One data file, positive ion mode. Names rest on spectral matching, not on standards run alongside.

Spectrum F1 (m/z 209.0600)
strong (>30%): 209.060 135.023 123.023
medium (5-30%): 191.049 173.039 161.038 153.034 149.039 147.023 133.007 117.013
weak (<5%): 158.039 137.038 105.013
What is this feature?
Formula only (level 4): ion C14H9O2+; adduct uncertain. RT 22 s.

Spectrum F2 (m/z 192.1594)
strong (>30%): 192.159 [C9H22NO3+ (precursor)] 174.149 [C9H20NO2+ (loss of H2O)] 156.138 [C9H18NO+ (loss of 2 H2O)] 98.097 [C6H12N+ (loss of C3H10O3)]
medium (5-30%): 116.107 [C6H14NO+ (loss of C3H8O2)] 114.092 [C6H12NO+ (loss of C3H10O2)] 59.050 [C3H7O+]
weak (<5%): 138.128 [C9H16N+ (loss of 3 H2O)] 96.081 [C6H10N+ (loss of C3H12O3)] 81.070 [C6H9+] 70.066 69.070 58.066 55.055
Annotation?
Putatively Triisopropanolamine (C9H21NO3, [M+H]+): CC(O)CN(CC(C)O)CC(C)O. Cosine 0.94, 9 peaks. RT 64 s.

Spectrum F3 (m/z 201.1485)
strong (>30%): 201.148 [C11H21O3+ (precursor)] 127.112 [C8H15O+ (loss of C3H6O2)] 57.071 [C4H9+]
medium (5-30%): 145.122 [C8H17O2+ (loss of C3H4O)] 109.102 [C8H13+ (loss of C3H8O3)] 103.076 [C5H11O2+ (loss of C6H10O)] 89.060 67.055 [C5H7+] 57.034 [C3H5O+]
weak (<5%): 156.983 71.086 55.055 50.990
Which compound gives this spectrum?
Composition C11H21O3+; not identified further. (p = 1.00). RT 28 s.

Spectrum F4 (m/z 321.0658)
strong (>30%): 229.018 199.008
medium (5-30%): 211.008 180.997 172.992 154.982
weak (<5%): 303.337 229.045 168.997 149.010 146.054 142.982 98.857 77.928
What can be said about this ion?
Not annotated. RT 44 s.

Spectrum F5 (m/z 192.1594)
strong (>30%): 192.159 [C9H22NO3+ (precursor)] 174.149 [C9H20NO2+ (loss of H2O)] 156.138 [C9H18NO+ (loss of 2 H2O)] 98.097 [C6H12N+ (loss of C3H10O3)]
medium (5-30%): 116.107 [C6H14NO+ (loss of C3H8O2)] 59.050 [C3H7O+]
weak (<5%): 163.987 138.128 [C9H16N+ (loss of 3 H2O)] 114.091 [C6H12NO+ (loss of C3H10O2)] 96.081 [C6H10N+ (loss of C3H12O3)] 81.071 [C6H9+] 70.066 69.070 55.055
Annotation?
Neutral formula C9H21NO3 ([M+H]+); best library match Triisopropanolamine, SMILES CC(O)CN(CC(C)O)CC(C)O. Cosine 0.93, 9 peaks. RT 69 s.

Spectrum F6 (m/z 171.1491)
strong (>30%): 171.149 [C9H19N2O+ (precursor)] 89.071 [C3H9N2O+ (loss of C6H10)] 72.045 [C3H6NO+ (loss of C6H13N)]
medium (5-30%): 83.086 [C6H11+ (loss of C3H8N2O)] 55.055 [C4H7+]
weak (<5%): 147.977 72.082 69.070
What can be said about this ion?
Ion C9H19N2O+, likely [M+H]+ of C9H18N2O; structure open. (p = 0.90). RT 27 s.
Chance of each structure for C9H18N2O [M+H]+: 3-Cyclohexyl-1,1-dimethylurea, CN(C)C(=O)NC1CCCCC1: 28%; other: 72%

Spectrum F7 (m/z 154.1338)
strong (>30%): 154.134 [C8H16N3+ (precursor)]
medium (5-30%): 113.108 [C6H13N2+ (loss of C2H3N)] 98.072 [C4H8N3+ (loss of C4H8)] 96.081 [C6H10N+ (loss of C2H6N2)] 57.045 [C2H5N2+ (loss of C6H11N)]
weak (<5%): 114.102 112.051 72.081 [C4H10N+ (loss of C4H6N2)] 71.061 70.066 [C4H8N+ (loss of C4H8N2)] 68.018 57.071 [C4H9+ (loss of C4H7N3)] 55.055 [C4H7+ (loss of C4H9N3)]
Which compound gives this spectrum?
Composition C8H16N3+; not identified further. (p = 1.00). RT 10 s.

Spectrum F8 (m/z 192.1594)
strong (>30%): 192.159 [C9H22NO3+ (precursor)] 174.149 [C9H20NO2+ (loss of H2O)] 98.097 [C6H12N+ (loss of C3H10O3)]
medium (5-30%): 164.984 163.988 156.138 [C9H18NO+ (loss of 2 H2O)] 116.107 [C6H14NO+ (loss of C3H8O2)] 114.092 [C6H12NO+ (loss of C3H10O2)] 81.070 [C6H9+] 59.050 [C3H7O+]
weak (<5%): 96.081 [C6H10N+ (loss of C3H12O3)] 70.066 69.070 55.055
Annotation?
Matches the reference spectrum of Triisopropanolamine. Formula C9H21NO3, ion [M+H]+, structure CC(O)CN(CC(C)O)CC(C)O. Isomers are not excluded. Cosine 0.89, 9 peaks. RT 75 s.

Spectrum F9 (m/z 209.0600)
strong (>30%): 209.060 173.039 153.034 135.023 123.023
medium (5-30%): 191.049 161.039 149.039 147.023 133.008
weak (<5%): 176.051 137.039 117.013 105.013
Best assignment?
Precursor ion composition C14H9O2+; no structure assigned. RT 39 s.

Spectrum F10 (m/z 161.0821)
strong (>30%): 161.082 [C8H9N4+ (precursor)] 133.065 120.056 [C6H6N3+ (loss of C2H3N)] 93.045 [C5H5N2+ (loss of C3H4N2)] 68.050 [C4H6N+ (loss of C4H3N3)]
medium (5-30%): 134.071 [C7H8N3+ (loss of HCN)] 121.064 [C6H7N3+•] 119.061 [C7H7N2+ (loss of CH2N2)] 101.048 96.045 95.061 [C5H7N2+ (loss of C3H2N2)] 83.037 79.030 [C4H3N2+ (loss of C4H6N2)] 54.034 [C3H4N+]
Annotation?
Composition C8H9N4+; not identified further. (p = 1.00). RT 9 s.

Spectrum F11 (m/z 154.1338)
strong (>30%): 154.134 [C8H16N3+ (precursor)]
medium (5-30%): 113.108 [C6H13N2+ (loss of C2H3N)] 98.072 [C4H8N3+ (loss of C4H8)] 96.081 [C6H10N+ (loss of C2H6N2)] 57.045 [C2H5N2+ (loss of C6H11N)]
weak (<5%): 112.051 93.111 72.081 [C4H10N+ (loss of C4H6N2)] 71.061 [C3H7N2+ (loss of C5H9N)] 59.061 57.071 [C4H9+ (loss of C4H7N3)] 55.055 [C4H7+ (loss of C4H9N3)]
Identity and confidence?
Composition C8H16N3+; not identified further. (p = 1.00). RT 15 s.

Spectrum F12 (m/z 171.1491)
strong (>30%): 171.149 [C9H19N2O+ (precursor)] 89.071 [C3H9N2O+ (loss of C6H10)] 72.045 [C3H6NO+ (loss of C6H13N)]
medium (5-30%): 83.086 [C6H11+ (loss of C3H8N2O)] 55.055 [C4H7+]
weak (<5%): 165.987 147.975 144.978
Best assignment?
Ion C9H19N2O+, likely [M+H]+ of C9H18N2O; structure open. (p = 0.90). RT 22 s.
Chance of each structure for C9H18N2O [M+H]+: 3-Cyclohexyl-1,1-dimethylurea, CN(C)C(=O)NC1CCCCC1: 28%; other: 72%

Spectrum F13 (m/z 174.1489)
strong (>30%): 174.149 [C9H20NO2+ (precursor)] 98.097 [C6H12N+ (loss of C3H8O2)]
medium (5-30%): 156.138 [C9H18NO+ (loss of H2O)] 132.081 116.107 [C6H14NO+ (loss of C3H6O)] 59.050 [C3H7O+]
weak (<5%): 159.105 145.089 132.066 114.092 [C6H12NO+ (loss of C3H8O)] 81.071 [C6H9+ (loss of C3H11NO2)] 58.066 [C3H8N+] 57.034 [C3H5O+] 56.050 [C3H6N+]
Best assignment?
Composition C9H20NO2+; not identified further. (p = 1.00). RT 64 s.
Chance of each structure: Triisopropanolamine, CC(O)CN(CC(C)O)CC(C)O as [M+H-H2O]+: 30%; 1-(2,6-dimethylmorpholin-4-yl)propan-2-ol, CC(O)CN1CC(C)OC(C)C1 as [M+H]+: 14%; other: 56%

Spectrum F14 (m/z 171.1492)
strong (>30%): 171.149 [C9H19N2O+ (precursor)] 89.071 [C3H9N2O+ (loss of C6H10)] 72.045 [C3H6NO+ (loss of C6H13N)]
medium (5-30%): 83.086 [C6H11+ (loss of C3H8N2O)] 55.055 [C4H7+]
weak (<5%): 126.020 111.032 58.066
Best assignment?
Ion C9H19N2O+, likely [M+H]+ of C9H18N2O; structure open. (p = 0.90). RT 66 s.
Chance of each structure for C9H18N2O [M+H]+: 3-Cyclohexyl-1,1-dimethylurea, CN(C)C(=O)NC1CCCCC1: 28%; other: 72%

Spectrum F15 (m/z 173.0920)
strong (>30%): 132.066 [C5H10NO3+ (loss of C2H3N)] 114.055 [C5H8NO2+ (loss of C2H5NO)] 99.056 [C4H7N2O+ (loss of C3H6O2)] 84.045 [C4H6NO+ (loss of C3H7NO2)] 60.045 [C2H6NO+] 59.061 [C2H7N2+]
medium (5-30%): 173.092 [C7H13N2O3+ (precursor)] 145.076 131.081 [C5H11N2O2+ (loss of C2H2O)] 115.039 [C5H7O3+ (loss of C2H6N2)] 101.071 [C4H9N2O+ (loss of C3H4O2)] 90.055 [C3H8NO2+ (loss of C4H5NO)] 72.045 [C3H6NO+] 61.029 [C2H5O2+]
Best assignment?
Composition C7H13N2O3+; not identified further. (p = 0.98). RT 9 s.

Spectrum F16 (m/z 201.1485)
strong (>30%): 201.148 [C11H21O3+ (precursor)] 119.071 [C5H11O3+ (loss of C6H10)] 101.060 [C5H9O2+] 83.050 [C5H7O+] 71.050 [C4H7O+] 57.071 [C4H9+] 57.034 [C3H5O+]
medium (5-30%): 145.122 [C8H17O2+ (loss of C3H4O)] 137.080 127.112 [C8H15O+ (loss of C3H6O2)] 109.101 [C8H13+ (loss of C3H8O3)] 89.060 82.990 55.055 [C4H7+]
Identity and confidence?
Composition C11H21O3+; not identified further. (p = 1.00). RT 67 s.

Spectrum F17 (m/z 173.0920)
strong (>30%): 132.066 [C5H10NO3+ (loss of C2H3N)] 114.055 [C5H8NO2+ (loss of C2H5NO)] 99.056 [C4H7N2O+ (loss of C3H6O2)] 84.045 [C4H6NO+ (loss of C3H7NO2)] 60.045 [C2H6NO+] 59.061 [C2H7N2+]
medium (5-30%): 173.092 [C7H13N2O3+ (precursor)] 145.076 131.081 [C5H11N2O2+ (loss of C2H2O)] 115.039 [C5H7O3+ (loss of C2H6N2)] 101.071 [C4H9N2O+ (loss of C3H4O2)] 90.055 [C3H8NO2+ (loss of C4H5NO)] 72.045 [C3H6NO+] 61.029 [C2H5O2+]
Best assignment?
Composition C7H13N2O3+; not identified further. (p = 0.98). RT 3 s.

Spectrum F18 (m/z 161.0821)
strong (>30%): 161.082 [C8H9N4+ (precursor)] 133.065 120.056 [C6H6N3+ (loss of C2H3N)] 93.045 [C5H5N2+ (loss of C3H4N2)] 68.050 [C4H6N+ (loss of C4H3N3)]
medium (5-30%): 134.071 [C7H8N3+ (loss of HCN)] 121.064 [C6H7N3+•] 119.060 [C7H7N2+ (loss of CH2N2)] 96.045 95.061 [C5H7N2+ (loss of C3H2N2)] 83.037 79.030 [C4H3N2+ (loss of C4H6N2)] 69.045 [C3H5N2+ (loss of C5H4N2)] 54.034 [C3H4N+]
What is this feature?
Composition C8H9N4+; not identified further. (p = 1.00). RT 3 s.

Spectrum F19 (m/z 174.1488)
strong (>30%): 174.149 [C9H20NO2+ (precursor)]
medium (5-30%): 156.138 [C9H18NO+ (loss of H2O)] 132.081 116.107 [C6H14NO+ (loss of C3H6O)] 114.092 [C6H12NO+ (loss of C3H8O)] 98.097 [C6H12N+ (loss of C3H8O2)] 59.050 [C3H7O+]
weak (<5%): 138.128 [C9H16N+ (loss of 2 H2O)] 132.066 118.065 96.081 [C6H10N+ (loss of C3H10O2)] 81.070 [C6H9+ (loss of C3H11NO2)] 70.066 [C4H8N+] 57.034 [C3H5O+]
Annotation?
Composition C9H20NO2+; not identified further. (p = 1.00). RT 69 s.

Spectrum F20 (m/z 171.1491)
strong (>30%): 171.149 [C9H19N2O+ (precursor)] 89.071 [C3H9N2O+ (loss of C6H10)] 72.045 [C3H6NO+ (loss of C6H13N)]
medium (5-30%): 83.086 [C6H11+ (loss of C3H8N2O)] 55.055 [C4H7+]
weak (<5%): 144.979
Which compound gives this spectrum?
Ion C9H19N2O+, likely [M+H]+ of C9H18N2O; structure open. (p = 0.91). RT 43 s.
Chance of each structure for C9H18N2O [M+H]+: 3-Cyclohexyl-1,1-dimethylurea, CN(C)C(=O)NC1CCCCC1: 28%; other: 72%

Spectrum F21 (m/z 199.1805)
strong (>30%): 74.097 [C4H12N+]
medium (5-30%): 199.180 [C11H23N2O+ (precursor)] 100.076 [C5H10NO+ (loss of C6H13N)] 83.086 [C6H11+] 72.045 [C3H6NO+]
weak (<5%): 117.102 69.070 55.055
What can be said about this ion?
Ion C11H23N2O+, likely [M+H]+ of C11H22N2O; structure open. (p = 0.96). RT 16 s.
Chance of each structure for C11H22N2O [M+H]+: 3-cyclohexyl-1,1-diethylurea, CCN(CC)C(=O)NC1CCCCC1: 20%; other: 80%

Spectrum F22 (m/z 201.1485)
strong (>30%): 57.071 [C4H9+]
medium (5-30%): 201.148 [C11H21O3+ (precursor)] 145.122 [C8H17O2+ (loss of C3H4O)] 127.112 [C8H15O+ (loss of C3H6O2)] 109.101 [C8H13+ (loss of C3H8O3)] 89.060 67.055 [C5H7+] 57.034 [C3H5O+] 55.055 [C4H7+]
weak (<5%): 144.957 113.060 103.075 [C5H11O2+ (loss of C6H10O)] 81.011
What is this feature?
Composition C11H21O3+; not identified further. (p = 1.00). RT 39 s.

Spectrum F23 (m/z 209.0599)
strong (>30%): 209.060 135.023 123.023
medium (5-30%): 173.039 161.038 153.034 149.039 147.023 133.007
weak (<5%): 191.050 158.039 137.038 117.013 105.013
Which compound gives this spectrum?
Formula only (level 4): ion C14H9O2+; adduct uncertain. RT 34 s.

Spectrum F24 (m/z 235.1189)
strong (>30%): 235.119 [C11H15N4O2+ (precursor)] 110.071 [C5H8N3+]
medium (5-30%): 207.123 [C10H15N4O+ (loss of CO)] 166.061 [C7H8N3O2+ (loss of C4H7N)] 162.103 [C9H12N3+ (loss of C2H3NO2)] 102.055 70.066 [C4H8N+]
weak (<5%): 217.108 179.107 160.061 138.066 [C6H8N3O+ (loss of C5H7NO)] 82.053 57.070 56.050
Which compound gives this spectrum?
C11H14N4O2, seen as [M+H]+. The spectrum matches Cyclo(his-pro), O=C1NC(Cc2cnc[nH]2)C(=O)N2CCCC12 (MSI level 2). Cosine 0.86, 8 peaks. RT 70 s.

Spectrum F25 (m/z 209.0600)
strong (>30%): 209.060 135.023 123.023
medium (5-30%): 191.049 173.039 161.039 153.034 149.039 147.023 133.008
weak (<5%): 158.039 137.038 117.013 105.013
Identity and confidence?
Formula only (level 4): ion C14H9O2+; adduct uncertain. RT 28 s.

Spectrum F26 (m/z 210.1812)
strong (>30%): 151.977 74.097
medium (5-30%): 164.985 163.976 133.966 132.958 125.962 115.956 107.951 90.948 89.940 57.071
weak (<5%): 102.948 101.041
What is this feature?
No confident match or formula. RT 63 s.

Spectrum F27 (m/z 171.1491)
strong (>30%): 171.149 [C9H19N2O+ (precursor)] 89.071 [C3H9N2O+ (loss of C6H10)] 72.045 [C3H6NO+ (loss of C6H13N)]
medium (5-30%): 83.086 [C6H11+ (loss of C3H8N2O)] 55.055 [C4H7+]
weak (<5%): 162.989
What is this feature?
Ion C9H19N2O+, likely [M+H]+ of C9H18N2O; structure open. (p = 0.91). RT 32 s.
Chance of each structure for C9H18N2O [M+H]+: 3-Cyclohexyl-1,1-dimethylurea, CN(C)C(=O)NC1CCCCC1: 28%; other: 72%

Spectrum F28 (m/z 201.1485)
strong (>30%): 83.050 [C5H7O+] 71.050 [C4H7O+] 57.071 [C4H9+]
medium (5-30%): 201.148 [C11H21O3+ (precursor)] 145.122 [C8H17O2+ (loss of C3H4O)] 127.112 [C8H15O+ (loss of C3H6O2)] 119.070 [C5H11O3+ (loss of C6H10)] 109.102 [C8H13+ (loss of C3H8O3)] 101.060 [C5H9O2+] 90.055 89.060 84.045 82.990 57.034 [C3H5O+]
Identity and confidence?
Composition C11H21O3+; not identified further. (p = 1.00). RT 62 s.

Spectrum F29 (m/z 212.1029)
strong (>30%): 120.056 [C6H6N3+ (loss of C3H8O3)]
medium (5-30%): 212.103 [C9H14N3O3+ (precursor)] 171.077 [C7H11N2O3+ (loss of C2H3N)] 138.066 [C6H8N3O+ (loss of C3H6O2)] 126.066 [C5H8N3O+ (loss of C4H6O2)]
weak (<5%): 191.186 160.967 128.088 117.055 93.045 [C5H5N2+] 57.034 [C3H5O+]
Identity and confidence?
Composition C9H14N3O3+; not identified further. (p = 0.96). RT 11 s.

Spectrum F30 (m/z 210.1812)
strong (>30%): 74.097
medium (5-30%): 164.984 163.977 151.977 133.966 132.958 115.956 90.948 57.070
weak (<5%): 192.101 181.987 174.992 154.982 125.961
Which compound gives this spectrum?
Unassigned. RT 68 s.

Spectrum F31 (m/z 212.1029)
strong (>30%): 120.056 [C6H6N3+ (loss of C3H8O3)]
medium (5-30%): 212.103 [C9H14N3O3+ (precursor)] 171.076 [C7H11N2O3+ (loss of C2H3N)] 138.066 [C6H8N3O+ (loss of C3H6O2)] 126.066 [C5H8N3O+ (loss of C4H6O2)] 57.034 [C3H5O+]
weak (<5%): 110.071 [C5H8N3+] 96.056 [C4H6N3+] 59.063
Annotation?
Composition C9H14N3O3+; not identified further. (p = 0.96). RT 16 s.

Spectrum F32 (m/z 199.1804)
strong (>30%): 100.076 [C5H10NO+ (loss of C6H13N)] 74.097 [C4H12N+]
medium (5-30%): 199.180 [C11H23N2O+ (precursor)] 83.086 [C6H11+] 72.045 [C3H6NO+]
weak (<5%): 69.070 55.055
Identity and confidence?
Ion C11H23N2O+, likely [M+H]+ of C11H22N2O; structure open. (p = 0.96). RT 4 s.
Chance of each structure for C11H22N2O [M+H]+: 3-cyclohexyl-1,1-diethylurea, CCN(CC)C(=O)NC1CCCCC1: 20%; other: 80%

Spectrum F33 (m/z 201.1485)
strong (>30%): 201.148 [C11H21O3+ (precursor)] 57.071 [C4H9+]
medium (5-30%): 145.122 [C8H17O2+ (loss of C3H4O)] 127.112 [C8H15O+ (loss of C3H6O2)] 109.101 [C8H13+ (loss of C3H8O3)] 89.060 67.055 [C5H7+] 57.034 [C3H5O+]
weak (<5%): 103.075 74.101
What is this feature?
Composition C11H21O3+; not identified further. (p = 1.00). RT 45 s.

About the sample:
Instrument: Q Exactive HF
Preparation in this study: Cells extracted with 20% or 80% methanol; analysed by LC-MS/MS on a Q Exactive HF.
Run type: medium control
Extract: 20% methanol
Medium: BG11
Dataset: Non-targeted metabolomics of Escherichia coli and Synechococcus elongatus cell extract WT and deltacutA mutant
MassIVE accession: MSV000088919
